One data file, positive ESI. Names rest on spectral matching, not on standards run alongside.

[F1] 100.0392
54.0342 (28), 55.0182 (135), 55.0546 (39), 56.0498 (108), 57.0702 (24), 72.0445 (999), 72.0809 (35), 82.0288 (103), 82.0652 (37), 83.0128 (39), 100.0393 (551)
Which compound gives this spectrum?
Ion formula C4H6NO2+; adduct and structure open. Eluted at 0.0 min.

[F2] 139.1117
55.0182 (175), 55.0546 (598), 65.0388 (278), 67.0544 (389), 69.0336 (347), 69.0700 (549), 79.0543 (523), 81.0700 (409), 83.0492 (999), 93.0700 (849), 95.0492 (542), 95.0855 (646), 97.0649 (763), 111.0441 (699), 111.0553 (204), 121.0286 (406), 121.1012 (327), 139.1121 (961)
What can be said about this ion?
Formula only (level 4): ion C9H15O+; adduct uncertain. Eluted at 0.0 min.

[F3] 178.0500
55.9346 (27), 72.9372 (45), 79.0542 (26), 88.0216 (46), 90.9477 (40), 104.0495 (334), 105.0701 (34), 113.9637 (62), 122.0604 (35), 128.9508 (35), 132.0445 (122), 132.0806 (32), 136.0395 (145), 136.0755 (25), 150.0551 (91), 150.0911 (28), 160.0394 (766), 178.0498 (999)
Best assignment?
Ion formula C9H8NO3+; adduct and structure open. Eluted at 0.1 min.
Chance of each structure for C9H7NO3 [M+H]+: 0.07 2-hydroxy-1H-indole-3-carboxylic acid, O=C(O)c1c(O)[nH]c2ccccc12; 0.06 ABOA, CC(=O)c1cccc2oc(=O)[nH]c12; 0.87 other

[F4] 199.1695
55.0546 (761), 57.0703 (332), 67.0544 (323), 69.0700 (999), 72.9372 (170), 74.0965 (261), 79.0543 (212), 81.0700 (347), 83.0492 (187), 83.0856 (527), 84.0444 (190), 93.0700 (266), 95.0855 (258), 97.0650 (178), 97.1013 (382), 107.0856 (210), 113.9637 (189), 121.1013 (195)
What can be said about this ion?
Precursor ion composition C12H23O2+; no structure assigned. Eluted at 0.1 min.

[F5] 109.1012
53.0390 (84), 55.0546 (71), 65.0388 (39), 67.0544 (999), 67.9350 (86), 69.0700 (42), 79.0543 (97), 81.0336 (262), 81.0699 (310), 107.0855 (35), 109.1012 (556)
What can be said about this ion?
Ion formula C8H13+; adduct and structure open. Eluted at 0.1 min.

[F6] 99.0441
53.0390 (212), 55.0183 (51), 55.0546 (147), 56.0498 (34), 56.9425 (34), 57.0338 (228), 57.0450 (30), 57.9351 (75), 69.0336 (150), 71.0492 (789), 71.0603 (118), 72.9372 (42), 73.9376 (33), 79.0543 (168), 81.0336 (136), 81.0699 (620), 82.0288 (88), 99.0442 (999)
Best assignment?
Ion formula C5H7O2+; adduct and structure open. Eluted at 0.2 min.
Chance of each structure: 0.30 Levulinic acid, CC(=O)CCC(=O)O as [M+H-H2O]+; 0.05 2-methylbut-2-enedial, CC(C=O)=CC=O as [M+H]+; 0.03 alpha-Angelica lactone, CC1=CCC(=O)O1 as [M+H]+; 0.62 other

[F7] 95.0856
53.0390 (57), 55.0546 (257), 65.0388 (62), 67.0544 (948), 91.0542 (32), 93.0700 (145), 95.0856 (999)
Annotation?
Ion formula C7H11+; adduct and structure open. Possibly formed in the source. Eluted at 0.2 min.

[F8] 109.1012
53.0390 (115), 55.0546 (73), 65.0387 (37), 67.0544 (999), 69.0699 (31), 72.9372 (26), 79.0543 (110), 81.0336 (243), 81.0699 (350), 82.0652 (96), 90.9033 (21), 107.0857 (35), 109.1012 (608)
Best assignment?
Ion formula C8H13+; adduct and structure open. Possibly formed in the source. Eluted at 0.3 min.

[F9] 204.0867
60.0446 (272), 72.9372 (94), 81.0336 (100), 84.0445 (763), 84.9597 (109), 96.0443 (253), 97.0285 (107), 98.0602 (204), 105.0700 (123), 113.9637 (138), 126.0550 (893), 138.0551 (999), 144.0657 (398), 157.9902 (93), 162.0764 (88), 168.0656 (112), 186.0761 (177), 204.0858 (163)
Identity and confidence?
[M+H-H2O]+ of N-acetylglucosamine (C8H15NO6); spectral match. C(O)C1OC(O)C(N=C(C)O)C(O)C1O Alternative with the same formula: N-Acetyl-D-Mannosamine (CC(=O)NC(C=O)C(O)C(O)C(O)CO). Belongs to Organic oxygen compounds > Organooxygen compounds. Eluted at 0.4 min.

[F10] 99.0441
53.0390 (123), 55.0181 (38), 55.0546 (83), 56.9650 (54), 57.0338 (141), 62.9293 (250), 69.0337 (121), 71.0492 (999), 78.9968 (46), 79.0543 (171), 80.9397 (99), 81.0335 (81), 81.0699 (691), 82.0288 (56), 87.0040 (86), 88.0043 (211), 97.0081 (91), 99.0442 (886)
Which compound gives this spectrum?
Ion formula C5H7O2+; adduct and structure open. Eluted at 0.4 min.

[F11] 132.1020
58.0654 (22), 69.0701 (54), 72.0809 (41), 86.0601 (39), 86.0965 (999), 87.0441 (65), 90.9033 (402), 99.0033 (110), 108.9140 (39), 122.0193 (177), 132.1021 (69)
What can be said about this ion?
Likely formula C6H13NO2 ([M+H]+, ion C6H14NO2+). Class: Carboxylic acids and derivatives. Eluted at 0.4 min.
Chance of each structure for C6H13NO2 [M+H]+: 0.15 Leucine, CC(C)CC(N)C(=O)O; 0.13 Isoleucine, CCC(C)C(N)C(=O)O; 0.03 Norleucine, CCCCC(N)C(=O)O; 0.69 other

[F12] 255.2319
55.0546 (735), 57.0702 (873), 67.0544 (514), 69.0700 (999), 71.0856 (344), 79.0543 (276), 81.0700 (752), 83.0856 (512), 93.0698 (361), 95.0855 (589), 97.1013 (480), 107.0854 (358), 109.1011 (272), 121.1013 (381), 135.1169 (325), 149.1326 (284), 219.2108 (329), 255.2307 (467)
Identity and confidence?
Ion formula C16H31O2+; adduct and structure open. Class: Fatty Acyls. Eluted at 0.5 min.

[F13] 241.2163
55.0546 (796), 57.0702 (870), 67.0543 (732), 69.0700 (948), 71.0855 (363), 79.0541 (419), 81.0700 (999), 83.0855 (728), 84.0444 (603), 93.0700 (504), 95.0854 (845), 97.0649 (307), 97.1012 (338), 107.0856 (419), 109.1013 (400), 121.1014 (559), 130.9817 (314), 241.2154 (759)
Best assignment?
Ion formula C15H29O2+; adduct and structure open. Eluted at 0.5 min.

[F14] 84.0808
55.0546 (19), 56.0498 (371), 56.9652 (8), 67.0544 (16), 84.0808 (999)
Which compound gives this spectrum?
Ion formula C5H10N+; adduct and structure open. Eluted at 0.6 min.

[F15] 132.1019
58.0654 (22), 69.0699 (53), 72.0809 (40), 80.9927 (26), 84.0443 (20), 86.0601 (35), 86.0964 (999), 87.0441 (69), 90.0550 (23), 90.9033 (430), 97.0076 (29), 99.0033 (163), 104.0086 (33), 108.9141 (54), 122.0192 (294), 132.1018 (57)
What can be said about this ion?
Likely formula C6H13NO2 ([M+H]+, ion C6H14NO2+). Class: Carboxylic acids and derivatives. Eluted at 0.8 min.
Chance of each structure for C6H13NO2 [M+H]+: 0.15 Leucine, CC(C)CC(N)C(=O)O; 0.13 Isoleucine, CCC(C)C(N)C(=O)O; 0.03 Norleucine, CCCCC(N)C(=O)O; 0.69 other

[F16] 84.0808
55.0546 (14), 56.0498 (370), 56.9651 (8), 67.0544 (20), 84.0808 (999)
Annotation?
Ion formula C5H10N+; adduct and structure open. Eluted at 0.8 min.

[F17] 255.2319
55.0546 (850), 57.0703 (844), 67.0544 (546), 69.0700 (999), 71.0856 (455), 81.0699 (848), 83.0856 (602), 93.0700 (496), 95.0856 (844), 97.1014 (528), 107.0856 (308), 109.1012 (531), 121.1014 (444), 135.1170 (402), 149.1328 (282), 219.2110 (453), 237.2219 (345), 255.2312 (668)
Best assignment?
Ion formula C16H31O2+; adduct and structure open. Class: Fatty Acyls. Eluted at 0.9 min.

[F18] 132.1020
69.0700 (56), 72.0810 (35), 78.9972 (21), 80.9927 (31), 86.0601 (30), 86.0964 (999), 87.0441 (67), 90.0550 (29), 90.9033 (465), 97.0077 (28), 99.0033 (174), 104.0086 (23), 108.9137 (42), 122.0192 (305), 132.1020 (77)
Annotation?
Likely formula C6H13NO2 ([M+H]+, ion C6H14NO2+). Class: Carboxylic acids and derivatives. Eluted at 1.0 min.
Chance of each structure for C6H13NO2 [M+H]+: 0.15 Leucine, CC(C)CC(N)C(=O)O; 0.13 Isoleucine, CCC(C)C(N)C(=O)O; 0.03 Norleucine, CCCCC(N)C(=O)O; 0.69 other

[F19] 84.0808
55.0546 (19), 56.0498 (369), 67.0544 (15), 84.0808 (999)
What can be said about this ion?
Ion formula C5H10N+; adduct and structure open. Eluted at 1.0 min.

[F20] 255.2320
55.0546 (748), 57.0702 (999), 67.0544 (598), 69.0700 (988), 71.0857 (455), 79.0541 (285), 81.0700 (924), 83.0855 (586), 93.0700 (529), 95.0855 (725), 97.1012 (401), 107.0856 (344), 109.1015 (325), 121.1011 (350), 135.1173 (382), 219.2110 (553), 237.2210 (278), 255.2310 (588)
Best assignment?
Ion formula C16H31O2+; adduct and structure open. Class: Fatty Acyls. Eluted at 1.0 min.

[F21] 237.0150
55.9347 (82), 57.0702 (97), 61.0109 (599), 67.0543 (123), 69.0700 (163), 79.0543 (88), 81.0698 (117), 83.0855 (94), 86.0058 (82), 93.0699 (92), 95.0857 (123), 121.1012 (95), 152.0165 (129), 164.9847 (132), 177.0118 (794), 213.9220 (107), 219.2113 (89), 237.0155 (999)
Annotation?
Likely formula C10H8N2OS2 ([M+H]+, ion C10H9N2OS2+). Class: Benzothiazoles. Eluted at 1.2 min.
Chance of each structure for C10H8N2OS2 [M+H]+: 0.52 2-(4,5-dihydro-1,3-thiazol-2-yl)-1,3-benzothiazol-6-ol, Oc1ccc2nc(C3=NCCS3)sc2c1; 0.04 2-(4,5-dihydro-1,3-thiazol-2-yl)-1,2-benzothiazol-3-one, O=c1c2ccccc2sn1C1=NCCS1; 0.04 2-(4,5-dihydro-1,3-thiazol-2-yl)-1,3-benzothiazol-4-ol, Oc1cccc2sc(C3=NCCS3)nc12; 0.40 other

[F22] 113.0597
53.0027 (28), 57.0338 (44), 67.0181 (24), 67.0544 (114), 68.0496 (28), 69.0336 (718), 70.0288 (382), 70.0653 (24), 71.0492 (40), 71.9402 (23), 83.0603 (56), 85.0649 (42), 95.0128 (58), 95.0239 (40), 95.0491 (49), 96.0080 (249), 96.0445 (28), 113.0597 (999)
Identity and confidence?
Ion formula C6H9O2+; adduct and structure open. Eluted at 1.3 min.
Chance of each structure for C6H10O3 [M+H-H2O]+: 0.30 (Hydroxyethyl)methacrylate, C=C(C)C(=O)OCCO; 0.70 other

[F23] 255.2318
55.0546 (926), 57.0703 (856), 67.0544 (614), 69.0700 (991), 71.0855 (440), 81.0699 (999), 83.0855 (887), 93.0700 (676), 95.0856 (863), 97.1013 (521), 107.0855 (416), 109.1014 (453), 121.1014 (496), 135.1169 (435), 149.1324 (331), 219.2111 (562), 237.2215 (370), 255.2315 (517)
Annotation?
Ion formula C16H31O2+; adduct and structure open. Class: Fatty Acyls. Eluted at 1.3 min.

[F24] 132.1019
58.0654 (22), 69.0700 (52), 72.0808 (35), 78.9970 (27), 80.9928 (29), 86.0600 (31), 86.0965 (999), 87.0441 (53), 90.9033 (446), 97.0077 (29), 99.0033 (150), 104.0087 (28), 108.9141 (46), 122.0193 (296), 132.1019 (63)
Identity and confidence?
Likely formula C6H13NO2 ([M+H]+, ion C6H14NO2+). Class: Carboxylic acids and derivatives. Eluted at 1.4 min.
Chance of each structure for C6H13NO2 [M+H]+: 0.15 Leucine, CC(C)CC(N)C(=O)O; 0.13 Isoleucine, CCC(C)C(N)C(=O)O; 0.03 Norleucine, CCCCC(N)C(=O)O; 0.69 other

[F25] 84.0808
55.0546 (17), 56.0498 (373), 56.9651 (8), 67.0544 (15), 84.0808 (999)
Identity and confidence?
Ion formula C5H10N+; adduct and structure open. Eluted at 1.4 min.

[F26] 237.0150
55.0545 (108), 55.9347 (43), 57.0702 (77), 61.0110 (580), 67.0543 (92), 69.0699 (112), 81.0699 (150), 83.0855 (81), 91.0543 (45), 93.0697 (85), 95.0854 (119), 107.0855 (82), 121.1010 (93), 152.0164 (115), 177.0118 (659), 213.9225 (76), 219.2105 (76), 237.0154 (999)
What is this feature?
Likely formula C10H8N2OS2 ([M+H]+, ion C10H9N2OS2+). Class: Benzothiazoles. Eluted at 1.4 min.
Chance of each structure for C10H8N2OS2 [M+H]+: 0.52 2-(4,5-dihydro-1,3-thiazol-2-yl)-1,3-benzothiazol-6-ol, Oc1ccc2nc(C3=NCCS3)sc2c1; 0.04 2-(4,5-dihydro-1,3-thiazol-2-yl)-1,2-benzothiazol-3-one, O=c1c2ccccc2sn1C1=NCCS1; 0.04 2-(4,5-dihydro-1,3-thiazol-2-yl)-1,3-benzothiazol-4-ol, Oc1cccc2sc(C3=NCCS3)nc12; 0.40 other

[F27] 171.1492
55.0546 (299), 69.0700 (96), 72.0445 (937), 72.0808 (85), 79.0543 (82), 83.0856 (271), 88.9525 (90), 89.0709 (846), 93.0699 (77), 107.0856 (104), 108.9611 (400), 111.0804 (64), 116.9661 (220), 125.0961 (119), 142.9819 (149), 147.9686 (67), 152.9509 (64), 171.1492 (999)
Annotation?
Likely formula C9H18N2O ([M+H]+, ion C9H19N2O+). Eluted at 1.4 min.

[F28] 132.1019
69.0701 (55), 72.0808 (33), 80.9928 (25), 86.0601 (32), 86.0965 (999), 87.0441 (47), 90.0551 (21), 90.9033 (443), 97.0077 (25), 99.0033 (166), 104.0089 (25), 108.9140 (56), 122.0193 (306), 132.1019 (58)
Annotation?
Likely formula C6H13NO2 ([M+H]+, ion C6H14NO2+). Class: Carboxylic acids and derivatives. Eluted at 1.5 min.
Chance of each structure for C6H13NO2 [M+H]+: 0.15 Leucine, CC(C)CC(N)C(=O)O; 0.13 Isoleucine, CCC(C)C(N)C(=O)O; 0.03 Norleucine, CCCCC(N)C(=O)O; 0.69 other

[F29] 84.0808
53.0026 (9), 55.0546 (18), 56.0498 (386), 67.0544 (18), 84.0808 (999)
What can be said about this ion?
Ion formula C5H10N+; adduct and structure open. Eluted at 1.5 min.

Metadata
MS platform: Q Exactive
Study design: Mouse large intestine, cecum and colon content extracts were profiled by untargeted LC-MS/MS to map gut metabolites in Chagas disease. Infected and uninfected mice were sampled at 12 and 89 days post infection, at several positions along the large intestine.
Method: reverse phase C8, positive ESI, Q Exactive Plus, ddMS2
Run type: blank
Title: Mice GIMap Large-Intestine Positive
MassIVE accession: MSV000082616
